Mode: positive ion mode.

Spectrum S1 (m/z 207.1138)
# medium
93.058, 94.067 [C6H8N+], 107.075, 121.078 [C7H9N2+ (C4H6O2 lost)], 135.092 [C8H11N2+ (C3H4O2 lost)], 146.061 [C9H8NO+ (C2H7NO lost)], 146.086, 147.091 [C9H11N2+ (C2H4O2 lost)], 163.123 [C10H15N2+ (CO2 lost)]
# strong
133.076 [C8H9N2+ (C3H6O2 lost)], 134.085, 161.108 [C10H13N2+ (CH2O2 lost)], 179.119 [C10H15N2O+ (CO lost)]
# very strong
207.114 [precursor]
ID: Ion C11H15N2O2+, likely [M+H]+ of C11H14N2O2; structure open. (p = 0.98). RT 0.8 min.

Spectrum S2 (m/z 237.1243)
# medium
108.045 [C6H6NO+], 122.062 [C7H8NO+], 146.062 [C9H8NO+ (C3H9NO2 lost)], 149.116, 158.098 [C11H12N+ (CH5NO3 lost)], 164.072 [C9H10NO2+ (C3H7NO lost)], 193.072
# strong
120.081 [C8H10N+], 133.089, 146.095, 175.123 [C11H15N2+ (CH2O3 lost)], 192.070, 192.092
# very strong
148.114 [C10H14N+ (C2H3NO3 lost)]
ID: Ion formula C12H17N2O3+; adduct and structure open. (p = 0.99). RT 0.8 min.

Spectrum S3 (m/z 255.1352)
# weak
122.061
# medium
84.082 [C5H10N+], 94.067 [C6H8N+], 120.081 [C8H10N+], 132.081 [C9H10N+], 133.089, 134.097 [C9H12N+], 146.098 [C10H12N+], 149.116, 158.097 [C11H12N+ (CH7NO4 lost)], 163.124 [C10H15N2+ (C2H4O4 lost)], 176.109 [C11H14NO+ (CH5NO3 lost)]
# strong
175.124 [C11H15N2+ (CH4O4 lost)]
# very strong
148.113 [C10H14N+]
ID: Ion C12H19N2O4+, likely [M+H]+ of C12H18N2O4; structure open. (p = 0.90). RT 0.8 min.
Chance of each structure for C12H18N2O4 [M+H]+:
- pyrraline, NC(CCCCn1c(C=O)ccc1CO)C(=O)O (0.30)
- other (0.70)

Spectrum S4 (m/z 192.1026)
# medium
91.055 [C7H7+], 107.048, 118.065 [C8H8N+ (C3H6O2 lost)], 130.066 [C9H8N+ (C2H6O2 lost)], 132.081 [C9H10N+ (C2H4O2 lost)], 136.080, 146.061 [C9H8NO+ (C2H6O lost)], 147.065, 147.108, 148.114 [C10H14N+ (CO2 lost)], 149.070
# strong
146.096 [C10H12N+ (CH2O2 lost)], 175.100
# very strong
192.102 [precursor]
ID: Ion formula C11H14NO2+; adduct and structure open. (p = 0.96). RT 0.8 min.

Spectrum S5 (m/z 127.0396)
# weak
68.998 [C3HO2+ (C3H6O lost)], 81.033 [C5H5O+ (CH2O2 lost)], 83.013 [C4H3O2+ (C2H4O lost)], 97.028 [C5H5O2+ (CH2O lost)], 110.033, 125.024
# medium
109.029 [C6H5O2+ (H2O lost)]
# very strong
127.040 [precursor]
ID: Ion formula C6H7O3+; adduct and structure open. (p = 1.00). RT 0.8 min.

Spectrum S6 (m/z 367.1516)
# medium
170.061 [C11H8NO+], 189.075, 258.114 [C15H16NO3+], 276.124 [C15H18NO4+ (C2H5NO3 lost)], 303.137 [C16H19N2O4+ (CH2O2 + H2O lost)]
# strong
130.065 [C9H8N+], 132.081 [C9H10N+], 144.081 [C10H10N+], 156.081 [C11H10N+], 218.067 [C8H12NO6+], 229.098 [C13H13N2O2+], 332.115 [C17H18NO6+ (H2O + NH3 lost)]
# very strong
146.061 [C9H8NO+], 188.071 [C11H10NO2+]
ID: Level 3: C17H22N2O7 | [M+H]+ | 1-beta-D-Glucopyranosyl-L-tryptophan or isomer | NC(Cc1cn(C2OC(CO)C(O)C(O)C2O)c2ccccc12)C(=O)O. (Nucleosides, nucleotides, and analogues > Nucleoside and nucleotide analogues). RT 0.9 min.

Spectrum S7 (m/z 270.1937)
# medium
86.097 [C5H12N+], 109.028 [C6H5O2+], 113.108 [C6H13N2+], 136.063 [C5H6N5+], 138.130 [C9H16N+], 166.124 [C10H16NO+], 184.154, 212.149, 253.166 [C12H21N4O2+ (NH3 lost)]
# strong
98.061 [C5H8NO+], 141.103 [C7H13N2O+], 270.194 [precursor]
# very strong
183.151 [C10H19N2O+ (C2H5N3O lost)], 211.145 [C11H19N2O2+ (CH5N3 lost)]
ID: Ion C12H24N5O2+, likely [M+H]+ of C12H23N5O2; structure open. Class: Carboxylic acids and derivatives. (p = 0.95). RT 0.9 min.
Chance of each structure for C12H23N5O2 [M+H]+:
- cyclo(L-Leu-Arg), CC(C)CC1NC(=O)C(CCCNC(=N)N)NC1=O (0.44)
- CCC(C)C1NC(=O)C(CCCNC(=N)N)NC1=O (in silico) (0.07)
- other (0.49)

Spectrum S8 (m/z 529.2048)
# strong
130.066 [C9H8N+], 144.081 [C10H10N+], 146.061 [C9H8NO+], 156.082 [C11H10N+], 218.067 [C8H12NO6+], 258.113 [C15H16NO3+], 276.124 [C15H18NO4+], 331.130 [C17H19N2O5+], 350.144, 511.194 [C23H31N2O11+ (H2O lost)]
# very strong
188.072 [C11H10NO2+], 229.099 [C13H13N2O2+], 332.115 [C17H18NO6+], 349.141 [C17H21N2O6+]
ID: Ion C23H33N2O12+, likely [M+H]+ of C23H32N2O12; structure open. (p = 1.00). RT 0.9 min.

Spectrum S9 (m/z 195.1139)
# weak
123.069, 138.066
# medium
99.064
# strong
70.067 [C4H8N+]
# very strong
98.061 [C5H8NO+ (C5H7NO lost)], 195.114 [precursor]
ID: Ion formula C10H15N2O2+; adduct and structure open. (p = 1.00). RT 0.9 min.

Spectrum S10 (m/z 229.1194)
# weak
136.074, 155.121, 160.076, 164.073
# medium
85.049, 86.097 [C5H12N+], 113.108 [C6H13N2+], 116.071 [C5H10NO2+], 141.101
# strong
72.083 [C4H10N+], 118.087 [C5H12NO2+], 138.094 [C8H12NO+ (C2H5NO3 lost)], 183.114 [C9H15N2O2+ (CH2O2 lost)]
# very strong
84.045 [C4H6NO+]
ID: Ion formula C10H17N2O4+; adduct and structure open. Class: Carboxylic acids and derivatives. (p = 1.00). RT 1.0 min.
Chance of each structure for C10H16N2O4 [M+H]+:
- Pyroglutamylvaline, CC(C)C(NC(=O)C1CCC(=O)N1)C(=O)O (0.29)
- 3-(3,6-dioxo-5-propan-2-ylpiperazin-2-yl)propanoic acid, CC(C)C1NC(=O)C(CCC(=O)O)NC1=O (0.07)
- other (0.64)

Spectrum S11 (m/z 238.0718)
# medium
120.079, 165.075, 190.089, 192.068 [C10H10NO3+ (CH2O2 lost)]
# strong
84.046 [C4H6NO+], 96.044 [C5H6NO+], 107.049 [C7H7O+], 108.046 [C6H6NO+], 109.030 [C6H5O2+], 135.043, 142.051 [C6H8NO3+ (C5H4O2 lost)], 148.076 [C9H10NO+ (C2H2O4 lost)], 164.073 [C9H10NO2+ (C2H2O3 lost)]
# very strong
114.056 [C5H8NO2+]
ID: Best ion formula, uncertain: C11H12NO5+. (p = 0.83). RT 1.0 min.
Chance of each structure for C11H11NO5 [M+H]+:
- O=C(CN1C(=O)CCC1C(=O)O)c1ccco1 (0.19)
- 2-(2,3-dihydro-1,4-benzodioxine-3-carbonylamino)acetic acid, O=C(O)CNC(=O)C1COc2ccccc2O1 (0.05)
- other (0.76)

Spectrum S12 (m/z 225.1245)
# medium
84.047, 110.073, 135.076, 135.093 [C8H11N2+ (C3H6O3 lost)], 136.078 [C8H10NO+ (C3H7NO2 lost)], 159.093 [C10H11N2+ (CH6O3 lost)], 162.114, 177.097, 178.086 [C10H12NO2+ (CH5NO lost)], 208.112, 223.149
# strong
147.095, 207.112
# very strong
161.109 [C10H13N2+ (CH2O2 + H2O lost)]
ID: Ion C11H17N2O3+, likely [M+H]+ of C11H16N2O3; structure open. (p = 0.91). RT 1.0 min.

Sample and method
Source given for the study: food fermentation metagenome
Mass spectrometer: maXis
Preparation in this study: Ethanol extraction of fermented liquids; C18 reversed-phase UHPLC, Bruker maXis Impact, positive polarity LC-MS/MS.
Study design: Untargeted LC-MS/MS metabolomics of commercial and homemade fermented beverages and related liquid foods (beer, wine, kombucha, spirits, kefir and others) from the Global FoodOmics project. Samples differ by product type and there is no experimental intervention.
This injection: food ontology: complex; material: Beer; extract: ethanol; method: C18 RP-UHPLC, positive mode, maXis Impact; setting: beverage
Study: GFOP - Food - Plate3 fermentedLQ
Repository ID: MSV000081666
